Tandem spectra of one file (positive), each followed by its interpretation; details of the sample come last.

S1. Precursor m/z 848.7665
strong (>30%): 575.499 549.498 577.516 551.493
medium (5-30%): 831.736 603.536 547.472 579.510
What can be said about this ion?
Level 3: TG 50:2 | C53H98O6 | [M+NH4]+. Observed at 4105 s.
Annotated peaks: 547.472 C35H63O4+; 575.499 C37H67O4+; 577.516 C37H69O4+

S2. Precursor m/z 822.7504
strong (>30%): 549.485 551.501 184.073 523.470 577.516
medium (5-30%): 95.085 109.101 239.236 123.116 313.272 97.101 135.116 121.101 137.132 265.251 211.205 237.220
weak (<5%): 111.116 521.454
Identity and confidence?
[M+NH4]+ of TG 48:1, C51H96O6 (rule-based lipid annotation). Observed at 4111 s.
Annotated peaks: 95.085 C7H11+; 97.101 C7H13+; 109.101 C8H13+; 111.116 C8H15+; 121.101 C9H13+; 123.116 C9H15+; 135.116 C10H15+; 137.132 C10H17+; 211.205 C14H27O+; 237.220 C16H29O+; 239.236 C16H31O+; 265.251 C18H33O+; 313.272 C19H37O3+; 521.454 C33H61O4+; 523.470 C33H63O4+; 549.485 C35H65O4+; 551.501 C35H67O4+; 577.516 C37H69O4+

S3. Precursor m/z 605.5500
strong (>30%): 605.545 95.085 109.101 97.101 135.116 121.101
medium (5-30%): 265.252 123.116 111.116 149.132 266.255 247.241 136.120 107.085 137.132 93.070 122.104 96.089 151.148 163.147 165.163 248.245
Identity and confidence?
Ion formula C39H73O4+; adduct and structure open. Likely class: Glycerolipids. Observed at 4145 s.
Annotated peaks: 93.070 C7H9+; 95.085 C7H11+; 97.101 C7H13+; 107.085 C8H11+; 109.101 C8H13+; 111.116 C8H15+; 121.101 C9H13+; 123.116 C9H15+; 135.116 C10H15+; 137.132 C10H17+; 149.132 C11H17+; 151.148 C11H19+; 163.147 C12H19+; 165.163 C12H21+; 247.241 C18H31+; 265.252 C18H33O+; 605.545 precursor

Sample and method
Organism or sample type: Homo sapiens
Mass spectrometer: LTQ Orbitrap Velos
Preparation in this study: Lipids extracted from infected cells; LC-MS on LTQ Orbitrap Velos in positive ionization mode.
Material: cells
Method: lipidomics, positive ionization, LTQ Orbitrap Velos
Strain: 2B4
Treatment: mock infection
Time: 60 h post-infection
Dose: MOI 5
Dataset: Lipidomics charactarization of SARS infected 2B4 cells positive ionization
